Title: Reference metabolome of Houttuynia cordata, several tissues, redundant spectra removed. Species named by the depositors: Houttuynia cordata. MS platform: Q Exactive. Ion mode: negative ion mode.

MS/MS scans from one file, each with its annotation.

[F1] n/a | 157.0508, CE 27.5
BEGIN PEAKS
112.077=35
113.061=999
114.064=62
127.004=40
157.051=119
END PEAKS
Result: C7H9O4-; most likely C7H10O4 as [M-H]-. No structure assigned. Estimated probability 0.98.
Chance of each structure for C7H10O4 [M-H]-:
- 2-ethylpent-2-enedioic acid, CCC(=CCC(=O)O)C(=O)O 0.08
- hept-2-enedioic acid, O=C(O)C=CCCCC(=O)O 0.06
- something else 0.86

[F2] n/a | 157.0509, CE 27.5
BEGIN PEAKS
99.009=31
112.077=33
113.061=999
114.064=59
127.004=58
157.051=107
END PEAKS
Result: C7H9O4-; most likely C7H10O4 as [M-H]-. No structure assigned. Estimated probability 0.98.
Chance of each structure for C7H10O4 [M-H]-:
- 2-ethylpent-2-enedioic acid, CCC(=CCC(=O)O)C(=O)O 0.08
- hept-2-enedioic acid, O=C(O)C=CCCCC(=O)O 0.06
- something else 0.86

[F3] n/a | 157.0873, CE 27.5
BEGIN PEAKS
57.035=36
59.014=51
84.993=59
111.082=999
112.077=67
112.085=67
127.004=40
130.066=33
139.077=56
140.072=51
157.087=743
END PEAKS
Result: Ion formula C8H13O3-; adduct and structure open. Estimated probability 1.00.

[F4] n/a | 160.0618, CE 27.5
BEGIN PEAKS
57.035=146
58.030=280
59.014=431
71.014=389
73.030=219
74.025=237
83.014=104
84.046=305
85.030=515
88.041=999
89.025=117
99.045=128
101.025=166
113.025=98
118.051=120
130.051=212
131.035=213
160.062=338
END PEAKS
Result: C6H10NO4-; most likely C6H11NO4 as [M-H]-. No structure assigned. Estimated probability 0.99.

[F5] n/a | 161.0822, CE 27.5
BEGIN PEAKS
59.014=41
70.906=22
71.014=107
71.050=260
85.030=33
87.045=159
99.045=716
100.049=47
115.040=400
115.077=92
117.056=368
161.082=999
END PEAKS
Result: Ion formula C7H13O4-; adduct and structure open. Estimated probability 1.00.

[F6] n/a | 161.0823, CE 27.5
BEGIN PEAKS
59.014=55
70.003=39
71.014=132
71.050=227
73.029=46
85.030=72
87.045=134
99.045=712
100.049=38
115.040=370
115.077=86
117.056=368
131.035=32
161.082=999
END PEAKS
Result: Ion formula C7H13O4-; adduct and structure open. Estimated probability 1.00.

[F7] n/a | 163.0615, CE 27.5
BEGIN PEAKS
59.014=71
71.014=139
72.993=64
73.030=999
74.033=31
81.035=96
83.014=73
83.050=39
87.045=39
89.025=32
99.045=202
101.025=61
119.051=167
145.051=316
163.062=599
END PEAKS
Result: Ion formula C6H11O5-; adduct and structure open. Estimated probability 1.00.

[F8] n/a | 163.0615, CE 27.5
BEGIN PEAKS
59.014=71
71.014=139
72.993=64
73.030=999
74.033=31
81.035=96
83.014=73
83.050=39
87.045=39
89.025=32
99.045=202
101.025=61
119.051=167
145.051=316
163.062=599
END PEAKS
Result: Ion formula C6H11O5-; adduct and structure open. Estimated probability 1.00.

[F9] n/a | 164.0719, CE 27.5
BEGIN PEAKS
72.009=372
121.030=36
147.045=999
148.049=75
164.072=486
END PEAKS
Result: [M-H]-, C9H11NO2, NC(Cc1ccccc1)C(=O)O, Phenylalanine [level 2]

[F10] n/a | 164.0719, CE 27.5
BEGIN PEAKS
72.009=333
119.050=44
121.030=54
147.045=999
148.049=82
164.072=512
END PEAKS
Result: Neutral formula C9H11NO2 ([M-H]-); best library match Phenylalanine, SMILES NC(Cc1ccccc1)C(=O)O.

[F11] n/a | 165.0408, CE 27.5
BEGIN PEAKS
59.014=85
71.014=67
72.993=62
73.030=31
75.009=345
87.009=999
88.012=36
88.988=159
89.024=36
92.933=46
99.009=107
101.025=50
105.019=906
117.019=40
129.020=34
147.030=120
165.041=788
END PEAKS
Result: Ion formula C5H9O6-; adduct and structure open. Estimated probability 1.00.

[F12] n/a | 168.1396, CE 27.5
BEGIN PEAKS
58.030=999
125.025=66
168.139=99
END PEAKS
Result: C10H18NO-; most likely C10H19NO as [M-H]-. No structure assigned. Estimated probability 0.97.

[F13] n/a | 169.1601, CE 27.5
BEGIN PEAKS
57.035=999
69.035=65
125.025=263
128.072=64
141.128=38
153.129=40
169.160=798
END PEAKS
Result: Ion formula C11H21O-; adduct and structure open. Estimated probability 0.92.
Chance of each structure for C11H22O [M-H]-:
- 2-Undecanone, CCCCCCCCCC(C)=O 0.12
- something else 0.88

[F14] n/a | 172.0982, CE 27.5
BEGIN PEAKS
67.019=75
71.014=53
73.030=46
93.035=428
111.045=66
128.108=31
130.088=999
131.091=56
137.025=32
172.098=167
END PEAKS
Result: C8H14NO3-; most likely C8H15NO3 as [M-H]-. No structure assigned. Class: Carboxylic acids and derivatives. Estimated probability 1.00.
Chance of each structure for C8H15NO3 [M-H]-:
- N-acetyl-l-leucine, CC(=O)NC(CC(C)C)C(=O)O 0.06
- N-acetyl-d-norleucine, CCCCC(NC(C)=O)C(=O)O 0.06
- N-Acetyl-allo-isoleucine, CCC(C)C(NC(C)=O)C(=O)O 0.05
- something else 0.83

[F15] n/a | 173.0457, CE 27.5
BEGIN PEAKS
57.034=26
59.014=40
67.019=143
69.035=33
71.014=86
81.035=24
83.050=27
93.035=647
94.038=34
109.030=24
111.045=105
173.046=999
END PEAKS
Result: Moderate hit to shikimic acid, O=C(O)C1=CC(O)C(O)C(O)C1; C7H10O5 as [M-H]-. The formula is firmer than the structure.

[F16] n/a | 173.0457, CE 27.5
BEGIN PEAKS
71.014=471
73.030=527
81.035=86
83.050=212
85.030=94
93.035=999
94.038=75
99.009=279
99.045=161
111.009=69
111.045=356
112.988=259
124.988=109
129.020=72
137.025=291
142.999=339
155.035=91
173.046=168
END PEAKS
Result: Ion formula C7H9O5-; adduct and structure open. Estimated probability 1.00.

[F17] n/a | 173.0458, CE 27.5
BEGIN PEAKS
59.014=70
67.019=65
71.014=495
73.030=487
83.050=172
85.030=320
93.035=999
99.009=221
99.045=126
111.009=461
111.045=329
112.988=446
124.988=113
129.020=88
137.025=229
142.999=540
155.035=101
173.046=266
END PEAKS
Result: Ion formula C7H9O5-; adduct and structure open. Estimated probability 1.00.

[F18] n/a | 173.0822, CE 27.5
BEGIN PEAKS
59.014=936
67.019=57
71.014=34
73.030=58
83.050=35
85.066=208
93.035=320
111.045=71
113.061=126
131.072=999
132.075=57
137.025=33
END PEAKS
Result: Ion formula C8H13O4-; adduct and structure open. Estimated probability 1.00.

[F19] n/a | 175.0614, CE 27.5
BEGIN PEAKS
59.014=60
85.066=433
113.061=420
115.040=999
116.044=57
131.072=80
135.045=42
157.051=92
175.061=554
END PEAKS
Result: Level 2: 2-Isopropylmalic acid | C7H12O5 | [M-H]- | CC(C)C(O)(CC(=O)O)C(=O)O

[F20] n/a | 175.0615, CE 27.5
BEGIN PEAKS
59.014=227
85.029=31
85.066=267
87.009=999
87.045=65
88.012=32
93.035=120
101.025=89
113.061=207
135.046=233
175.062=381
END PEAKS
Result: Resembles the [M-H]- spectrum of Citramalic acid (CC(O)(CC(=O)O)C(=O)O, m/z 147.0299); the precursor differs by +C2H4. Likely C7H12O5, observed as [M-H]-. Treat the relationship as a lead only.

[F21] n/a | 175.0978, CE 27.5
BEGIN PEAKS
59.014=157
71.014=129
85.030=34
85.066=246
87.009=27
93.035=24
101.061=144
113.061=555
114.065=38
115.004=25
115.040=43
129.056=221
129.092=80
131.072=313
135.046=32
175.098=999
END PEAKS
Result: Ion formula C8H15O4-; adduct and structure open. Estimated probability 1.00.

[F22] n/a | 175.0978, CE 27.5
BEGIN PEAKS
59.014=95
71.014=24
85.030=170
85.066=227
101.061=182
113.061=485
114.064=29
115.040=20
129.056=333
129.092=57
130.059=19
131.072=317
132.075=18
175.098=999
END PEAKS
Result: Ion formula C8H15O4-; adduct and structure open. Estimated probability 1.00.

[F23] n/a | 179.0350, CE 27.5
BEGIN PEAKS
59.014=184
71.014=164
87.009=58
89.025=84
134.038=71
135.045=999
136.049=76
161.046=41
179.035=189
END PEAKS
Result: Ion formula C9H7O4-; adduct and structure open. Estimated probability 1.00.

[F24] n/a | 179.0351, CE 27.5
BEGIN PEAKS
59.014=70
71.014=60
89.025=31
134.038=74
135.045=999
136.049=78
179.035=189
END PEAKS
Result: Ion formula C9H7O4-; adduct and structure open. Estimated probability 1.00.

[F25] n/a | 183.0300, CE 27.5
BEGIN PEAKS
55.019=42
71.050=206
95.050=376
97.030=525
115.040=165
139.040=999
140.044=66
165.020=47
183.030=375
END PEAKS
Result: C8H7O5-; most likely C8H8O5 as [M-H]-. No structure assigned. Estimated probability 0.99.
Chance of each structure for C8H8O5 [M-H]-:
- 2,4,6-trihydroxy-3-methylbenzoic acid, Cc1c(O)cc(O)c(C(=O)O)c1O 0.47
- 2-(4-hydroxy-2-methyl-6-oxopyran-3-yl)acetic acid, Cc1oc(=O)cc(O)c1CC(=O)O 0.03
- something else 0.50

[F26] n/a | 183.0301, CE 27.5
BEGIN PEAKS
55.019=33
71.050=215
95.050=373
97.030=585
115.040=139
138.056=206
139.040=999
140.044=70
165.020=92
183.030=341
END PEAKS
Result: C8H7O5-; most likely C8H8O5 as [M-H]-. No structure assigned. Estimated probability 0.98.
Chance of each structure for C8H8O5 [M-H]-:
- 2,4,6-trihydroxy-3-methylbenzoic acid, Cc1c(O)cc(O)c(C(=O)O)c1O 0.47
- 2-(4-hydroxy-2-methyl-6-oxopyran-3-yl)acetic acid, Cc1oc(=O)cc(O)c1CC(=O)O 0.03
- something else 0.50

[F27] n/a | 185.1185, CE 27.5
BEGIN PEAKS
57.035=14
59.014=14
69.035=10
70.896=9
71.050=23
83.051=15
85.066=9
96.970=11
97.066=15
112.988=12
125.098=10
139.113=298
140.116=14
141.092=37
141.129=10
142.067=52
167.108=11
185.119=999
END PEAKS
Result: Ion formula C10H17O3-; adduct and structure open. Estimated probability 1.00.

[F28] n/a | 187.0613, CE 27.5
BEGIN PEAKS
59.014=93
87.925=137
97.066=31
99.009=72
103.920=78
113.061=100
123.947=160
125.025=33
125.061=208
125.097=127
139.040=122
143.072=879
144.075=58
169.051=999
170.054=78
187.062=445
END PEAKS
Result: C8H11O5-; most likely C8H12O5 as [M-H]-. No structure assigned. Estimated probability 0.95.

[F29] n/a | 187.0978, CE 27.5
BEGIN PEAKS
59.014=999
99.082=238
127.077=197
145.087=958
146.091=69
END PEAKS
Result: Ion formula C9H15O4-; adduct and structure open. Estimated probability 1.00.
